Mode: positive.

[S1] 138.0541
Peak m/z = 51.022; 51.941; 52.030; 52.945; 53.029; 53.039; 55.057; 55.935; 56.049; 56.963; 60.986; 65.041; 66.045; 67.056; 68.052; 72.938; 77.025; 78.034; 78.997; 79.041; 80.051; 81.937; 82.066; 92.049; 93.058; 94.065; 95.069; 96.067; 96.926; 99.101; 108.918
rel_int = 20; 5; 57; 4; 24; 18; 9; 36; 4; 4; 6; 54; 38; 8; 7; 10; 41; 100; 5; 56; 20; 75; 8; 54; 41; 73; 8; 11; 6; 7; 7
Composition C7H8NO2+; not identified further. Class: Pyridines and derivatives. Confidence 1.00. Elutes at 0.1 min.
Assigned peaks: 51.022: C4H3+; 53.039: C4H5+; 56.049: C3H6N+; 78.034: C5H4N+; 80.051: C5H6N+; 82.066: C5H8N+; 92.049: C6H6N+; 94.065: C6H8N+

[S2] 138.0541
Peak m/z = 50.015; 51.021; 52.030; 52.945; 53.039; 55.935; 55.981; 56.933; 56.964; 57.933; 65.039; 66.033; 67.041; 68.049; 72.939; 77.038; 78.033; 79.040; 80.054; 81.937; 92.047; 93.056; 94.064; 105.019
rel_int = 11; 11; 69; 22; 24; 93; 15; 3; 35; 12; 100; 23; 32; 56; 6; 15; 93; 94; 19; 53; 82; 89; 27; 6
Composition C7H8NO2+; not identified further. Class: Pyridines and derivatives. Confidence 1.00. Elutes at 0.1 min.
Assigned peaks: 53.039: C4H5+; 65.039: C5H5+; 66.033: C4H4N+; 68.049: C4H6N+; 77.038: C6H5+; 78.033: C5H4N+; 94.064: C6H8N+

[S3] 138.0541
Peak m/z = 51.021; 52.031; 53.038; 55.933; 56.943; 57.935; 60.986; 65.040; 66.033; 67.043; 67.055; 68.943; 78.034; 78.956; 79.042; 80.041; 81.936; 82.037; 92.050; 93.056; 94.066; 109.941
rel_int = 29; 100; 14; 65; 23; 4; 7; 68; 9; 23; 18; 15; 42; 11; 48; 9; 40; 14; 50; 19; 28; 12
Composition C7H8NO2+; not identified further. Class: Pyridines and derivatives. Confidence 1.00. Elutes at 0.2 min.
Assigned peaks: 53.038: C4H5+; 66.033: C4H4N+; 67.055: C5H7+; 78.034: C5H4N+; 92.050: C6H6N+; 94.066: C6H8N+

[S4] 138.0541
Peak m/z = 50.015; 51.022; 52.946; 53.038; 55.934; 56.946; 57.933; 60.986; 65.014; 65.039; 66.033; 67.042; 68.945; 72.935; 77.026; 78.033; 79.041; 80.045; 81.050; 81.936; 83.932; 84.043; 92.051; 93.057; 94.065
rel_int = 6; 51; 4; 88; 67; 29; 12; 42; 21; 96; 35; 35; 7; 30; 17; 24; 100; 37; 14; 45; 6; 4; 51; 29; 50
Composition C7H8NO2+; not identified further. Class: Pyridines and derivatives. Confidence 1.00. Elutes at 0.2 min.
Assigned peaks: 51.022: C4H3+; 53.038: C4H5+; 65.039: C5H5+; 66.033: C4H4N+; 78.033: C5H4N+; 84.043: C4H6NO+; 92.051: C6H6N+; 94.065: C6H8N+

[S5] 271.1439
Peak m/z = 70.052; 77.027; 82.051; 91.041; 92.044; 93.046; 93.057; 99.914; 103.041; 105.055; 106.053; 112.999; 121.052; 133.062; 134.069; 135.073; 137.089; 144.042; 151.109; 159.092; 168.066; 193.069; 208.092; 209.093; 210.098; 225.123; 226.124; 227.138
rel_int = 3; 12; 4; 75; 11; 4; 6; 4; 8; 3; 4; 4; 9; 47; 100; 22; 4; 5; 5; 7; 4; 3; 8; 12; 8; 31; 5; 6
Unassigned. Elutes at 1.3 min.

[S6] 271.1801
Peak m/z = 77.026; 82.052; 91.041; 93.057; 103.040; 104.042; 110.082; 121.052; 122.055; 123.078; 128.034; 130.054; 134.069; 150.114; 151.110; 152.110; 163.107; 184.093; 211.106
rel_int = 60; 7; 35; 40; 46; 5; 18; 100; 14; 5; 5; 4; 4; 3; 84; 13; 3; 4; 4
No confident match or formula. Elutes at 1.3 min.

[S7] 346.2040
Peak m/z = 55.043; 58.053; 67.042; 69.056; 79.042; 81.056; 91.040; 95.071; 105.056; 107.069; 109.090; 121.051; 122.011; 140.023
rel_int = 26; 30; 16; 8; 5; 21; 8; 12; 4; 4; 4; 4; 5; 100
Unknown. Elutes at 1.3 min.

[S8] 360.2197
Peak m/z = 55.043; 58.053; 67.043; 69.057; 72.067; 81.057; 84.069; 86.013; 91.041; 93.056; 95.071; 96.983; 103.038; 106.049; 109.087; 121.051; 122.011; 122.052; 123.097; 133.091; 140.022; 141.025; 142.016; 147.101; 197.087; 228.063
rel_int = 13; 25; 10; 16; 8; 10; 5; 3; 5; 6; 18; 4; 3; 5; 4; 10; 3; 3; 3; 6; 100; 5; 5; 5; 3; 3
No annotation. Elutes at 1.5 min.

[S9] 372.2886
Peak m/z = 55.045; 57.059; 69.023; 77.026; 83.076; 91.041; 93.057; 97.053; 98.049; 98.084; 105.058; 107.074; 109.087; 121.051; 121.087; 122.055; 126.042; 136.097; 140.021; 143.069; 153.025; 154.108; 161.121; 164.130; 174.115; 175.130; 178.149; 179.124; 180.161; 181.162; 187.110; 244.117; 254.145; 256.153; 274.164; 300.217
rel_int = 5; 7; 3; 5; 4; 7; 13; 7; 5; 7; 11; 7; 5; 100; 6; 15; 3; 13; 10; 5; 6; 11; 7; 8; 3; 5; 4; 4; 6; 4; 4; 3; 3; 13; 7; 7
Not annotated. Elutes at 2.2 min.

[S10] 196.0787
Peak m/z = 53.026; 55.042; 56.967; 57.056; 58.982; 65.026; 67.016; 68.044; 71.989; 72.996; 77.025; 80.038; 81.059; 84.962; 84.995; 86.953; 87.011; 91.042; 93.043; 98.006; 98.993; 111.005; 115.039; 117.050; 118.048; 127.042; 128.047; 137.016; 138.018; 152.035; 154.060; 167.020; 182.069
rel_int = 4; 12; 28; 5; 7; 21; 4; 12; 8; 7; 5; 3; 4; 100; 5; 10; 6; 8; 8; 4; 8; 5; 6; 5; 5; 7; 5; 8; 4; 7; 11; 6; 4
Unassigned. Elutes at 2.3 min.

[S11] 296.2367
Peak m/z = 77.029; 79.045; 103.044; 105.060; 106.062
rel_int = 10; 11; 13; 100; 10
Unassigned. Elutes at 2.6 min.

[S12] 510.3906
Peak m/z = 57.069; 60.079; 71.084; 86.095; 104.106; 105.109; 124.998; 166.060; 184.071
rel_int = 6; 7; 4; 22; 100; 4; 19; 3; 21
C26H56NO6P, seen as [M+H]+: LPC O-18:0. Compound class: ether lysophosphatidylcholine. Elutes at 3.1 min.
Assigned peaks: 57.069: C4H9+; 60.079: C3H10N+; 71.084: C5H11+; 86.095: C5H12N+; 104.106: C5H14NO+

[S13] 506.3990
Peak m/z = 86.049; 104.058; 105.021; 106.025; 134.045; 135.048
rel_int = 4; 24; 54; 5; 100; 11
Unknown. Elutes at 3.3 min.

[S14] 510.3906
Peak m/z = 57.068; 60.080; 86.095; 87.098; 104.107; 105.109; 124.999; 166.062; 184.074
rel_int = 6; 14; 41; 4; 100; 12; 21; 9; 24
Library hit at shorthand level: LPC O-18:0 | C26H56NO6P | [M+H]+. Compound class: ether lysophosphatidylcholine. Elutes at 3.3 min.
Assigned peaks: 57.068: C4H9+; 60.080: C3H10N+; 86.095: C5H12N+; 104.107: C5H14NO+; 124.999: C2H6O4P+

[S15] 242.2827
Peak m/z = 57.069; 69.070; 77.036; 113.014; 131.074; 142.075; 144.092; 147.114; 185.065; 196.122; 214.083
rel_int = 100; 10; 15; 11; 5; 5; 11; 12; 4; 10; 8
Composition C16H36N+; not identified further. Class: Organonitrogen compounds. Confidence 0.95. Elutes at 3.4 min.
Assigned peaks: 57.069: C4H9+; 69.070: C5H9+

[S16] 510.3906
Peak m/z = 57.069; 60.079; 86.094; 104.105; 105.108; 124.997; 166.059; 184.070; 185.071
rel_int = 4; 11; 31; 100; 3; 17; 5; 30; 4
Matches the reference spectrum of LPC O-18:0: C26H56NO6P, ion [M+H]+. Class: ether lysophosphatidylcholine. Elutes at 3.4 min.
Assigned peaks: 57.069: C4H9+; 104.105: C5H14NO+

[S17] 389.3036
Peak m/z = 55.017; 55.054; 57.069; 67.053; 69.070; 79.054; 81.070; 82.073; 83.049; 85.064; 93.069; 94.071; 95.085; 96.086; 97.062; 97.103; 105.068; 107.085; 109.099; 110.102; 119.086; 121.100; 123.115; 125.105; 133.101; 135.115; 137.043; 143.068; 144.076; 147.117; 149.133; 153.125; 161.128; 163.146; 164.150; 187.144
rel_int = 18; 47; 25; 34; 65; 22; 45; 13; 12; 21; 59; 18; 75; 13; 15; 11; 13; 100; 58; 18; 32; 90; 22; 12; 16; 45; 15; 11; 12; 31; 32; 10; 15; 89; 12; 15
Composition C25H41O3+; not identified further. Class: Prenol lipids. Confidence 0.96. Elutes at 3.6 min.
Assigned peaks: 55.017: C3H3O+; 55.054: C4H7+; 57.069: C4H9+; 69.070: C5H9+; 79.054: C6H7+; 81.070: C6H9+; 83.049: C5H7O+; 85.064: C5H9O+; 93.069: C7H9+; 95.085: C7H11+; 105.068: C8H9+; 107.085: C8H11+; 119.086: C9H11+; 121.100: C9H13+; 133.101: C10H13+; 147.117: C11H15+; 149.133: C11H17+

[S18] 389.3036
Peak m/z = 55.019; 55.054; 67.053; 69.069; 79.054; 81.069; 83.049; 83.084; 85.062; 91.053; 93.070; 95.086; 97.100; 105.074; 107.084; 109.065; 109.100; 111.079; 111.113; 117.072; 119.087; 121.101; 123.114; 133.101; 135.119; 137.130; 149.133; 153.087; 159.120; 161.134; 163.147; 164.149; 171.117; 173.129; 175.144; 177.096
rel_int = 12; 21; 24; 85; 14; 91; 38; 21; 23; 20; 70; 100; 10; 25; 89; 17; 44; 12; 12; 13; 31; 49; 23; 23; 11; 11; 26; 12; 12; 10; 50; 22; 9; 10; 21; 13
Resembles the [M+H]+ spectrum of Grindelic acid (CC1=CCC2C(C)(C)CCCC2(C)C12CCC(C)(CC(=O)O)O2, m/z 321.2424); the precursor differs by +C5H8. Likely C25H40O3, observed as [M+H]+. The scaffold is a hypothesis. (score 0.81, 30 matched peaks). Elutes at 3.6 min.
Assigned peaks: 55.054: C4H7+; 67.053: C5H7+; 69.069: C5H9+; 79.054: C6H7+; 81.069: C6H9+; 83.084: C6H11+; 91.053: C7H7+; 93.070: C7H9+; 95.086: C7H11+; 107.084: C8H11+; 109.100: C8H13+; 111.079: C7H11O+; 119.087: C9H11+; 121.101: C9H13+; 133.101: C10H13+; 149.133: C11H17+; 163.147: C12H19+; 171.117: C13H15+

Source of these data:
Source given for the study: Marine sponges, algae and tunicates
Study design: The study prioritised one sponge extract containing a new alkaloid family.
Extract: n-BuOH partition of EtOH extract
Method: UPLC-QTOF MS/MS, Agilent 6545
Material: marine sponge n-BuOH extract
Study: Marine Specimens Lab
